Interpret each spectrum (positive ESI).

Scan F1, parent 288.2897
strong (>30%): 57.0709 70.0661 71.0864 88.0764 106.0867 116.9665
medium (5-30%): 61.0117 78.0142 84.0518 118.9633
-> Fragments: 106.0867 C4H12NO2+, 88.0764 C4H10NO+, 70.0661 C4H8N+, 57.0709 C4H9+. The ion is C17H38NO2+. Confidence 0.99. Eluted at 0.8 min.
Chance of each structure for C17H34O2 [M+NH4]+: Methyl hexadecanoate, CCCCCCCCCCCCCCCC(=O)OC, p=0.10; FA 17:0, CCCCCCCCCCCCCCCCC(=O)O, p=0.06; something else, p=0.84

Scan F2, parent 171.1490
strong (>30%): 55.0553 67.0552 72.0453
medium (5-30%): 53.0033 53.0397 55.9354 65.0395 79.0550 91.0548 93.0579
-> Assigned ions: 72.0453 C3H6NO+, 55.0553 C4H7+. Likely formula C9H18N2O ([M+H]+, ion C9H19N2O+). Confidence 0.95. Eluted at 3.8 min.
Chance of each structure for C9H18N2O [M+H]+: 3-Cyclohexyl-1,1-dimethylurea, CN(C)C(=O)NC1CCCCC1, p=0.24; something else, p=0.76

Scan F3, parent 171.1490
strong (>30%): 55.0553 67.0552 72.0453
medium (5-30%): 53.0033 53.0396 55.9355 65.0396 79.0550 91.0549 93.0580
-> Fragment formulas: 79.0550 C6H7+, 72.0453 C3H6NO+, 67.0552 C5H7+, 65.0396 C5H5+, 55.0553 C4H7+, 53.0033 C3HO+. Likely formula C9H18N2O ([M+H]+, ion C9H19N2O+). Confidence 0.92. Eluted at 3.9 min.
Chance of each structure for C9H18N2O [M+H]+: 3-Cyclohexyl-1,1-dimethylurea, CN(C)C(=O)NC1CCCCC1, p=0.25; something else, p=0.75

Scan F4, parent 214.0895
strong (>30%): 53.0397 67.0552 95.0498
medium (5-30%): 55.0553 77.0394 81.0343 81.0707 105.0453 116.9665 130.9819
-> Peaks explained: 95.0498 C6H7O+, 67.0552 C5H7+, 55.0553 C4H7+, 53.0397 C4H5+. The ion is C10H16NO2S+. Confidence 0.98. Eluted at 4.1 min.

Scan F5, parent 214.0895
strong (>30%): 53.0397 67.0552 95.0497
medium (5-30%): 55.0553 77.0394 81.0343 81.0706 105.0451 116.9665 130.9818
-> Main product ions: 95.0497 C6H7O+, 67.0552 C5H7+, 55.0553 C4H7+, 53.0397 C4H5+. The ion is C10H16NO2S+. Confidence 0.98. Eluted at 4.3 min.

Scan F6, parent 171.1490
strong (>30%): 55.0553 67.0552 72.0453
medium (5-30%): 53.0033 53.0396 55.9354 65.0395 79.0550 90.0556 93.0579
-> Peaks explained: 72.0453 C3H6NO+, 55.0553 C4H7+. Likely formula C9H18N2O ([M+H]+, ion C9H19N2O+). Confidence 0.92. Eluted at 4.4 min.
Chance of each structure for C9H18N2O [M+H]+: 3-Cyclohexyl-1,1-dimethylurea, CN(C)C(=O)NC1CCCCC1, p=0.32; something else, p=0.68

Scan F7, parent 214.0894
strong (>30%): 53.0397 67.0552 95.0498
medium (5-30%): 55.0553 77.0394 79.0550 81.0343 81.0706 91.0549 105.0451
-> Assigned ions: 95.0498 C6H7O+, 53.0397 C4H5+. The ion is C10H16NO2S+. Confidence 0.98. Eluted at 4.6 min.

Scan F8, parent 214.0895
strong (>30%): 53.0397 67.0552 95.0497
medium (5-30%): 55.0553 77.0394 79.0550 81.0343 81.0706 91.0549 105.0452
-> Fragment formulas: 95.0497 C6H7O+, 81.0706 C6H9+, 81.0343 C5H5O+, 67.0552 C5H7+, 55.0553 C4H7+, 53.0397 C4H5+. The ion is C10H16NO2S+. Confidence 0.98. Eluted at 4.8 min.

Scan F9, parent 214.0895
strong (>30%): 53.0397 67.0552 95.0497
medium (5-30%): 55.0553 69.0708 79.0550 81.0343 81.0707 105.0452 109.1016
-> Peaks explained: 95.0497 C6H7O+, 81.0707 C6H9+, 81.0343 C5H5O+, 67.0552 C5H7+, 55.0553 C4H7+, 53.0397 C4H5+. The ion is C10H16NO2S+. Confidence 0.98. Eluted at 4.9 min.

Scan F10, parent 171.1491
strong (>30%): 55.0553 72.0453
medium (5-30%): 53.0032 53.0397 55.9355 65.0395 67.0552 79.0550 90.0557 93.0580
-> Peaks explained: 72.0453 C3H6NO+, 67.0552 C5H7+, 65.0395 C5H5+, 55.0553 C4H7+, 53.0397 C4H5+, 53.0032 C3HO+. Likely formula C9H18N2O ([M+H]+, ion C9H19N2O+). Confidence 0.92. Eluted at 5.1 min.
Chance of each structure for C9H18N2O [M+H]+: 3-Cyclohexyl-1,1-dimethylurea, CN(C)C(=O)NC1CCCCC1, p=0.39; something else, p=0.61

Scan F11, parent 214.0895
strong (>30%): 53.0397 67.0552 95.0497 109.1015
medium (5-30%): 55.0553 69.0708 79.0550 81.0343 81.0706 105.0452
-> Fragments: 109.1015 C8H13+, 95.0497 C6H7O+, 67.0552 C5H7+, 53.0397 C4H5+. The ion is C10H16NO2S+. Confidence 0.98. Eluted at 5.1 min.

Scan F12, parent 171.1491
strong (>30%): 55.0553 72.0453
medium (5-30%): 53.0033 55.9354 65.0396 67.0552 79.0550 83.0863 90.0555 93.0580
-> Peaks explained: 79.0550 C6H7+, 72.0453 C3H6NO+, 67.0552 C5H7+, 65.0396 C5H5+, 55.0553 C4H7+, 53.0033 C3HO+. Likely formula C9H18N2O ([M+H]+, ion C9H19N2O+). Confidence 0.95. Eluted at 5.2 min.
Chance of each structure for C9H18N2O [M+H]+: 3-Cyclohexyl-1,1-dimethylurea, CN(C)C(=O)NC1CCCCC1, p=0.48; something else, p=0.52

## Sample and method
Source: Desmonostoc muscorum
Acquired on: Q Exactive Focus
Preparation in this study: SPE fractionation with n-hexane, ethyl acetate and methanol; analysed on a Q Exactive Focus.
Method: Q Exactive Focus
Material: cyanobacterial biomass extract
Strain: LEGE 12446
Study: Desmonostoc muscorum LEGE 12446
Keywords: Cyanobacteria, Natural Products
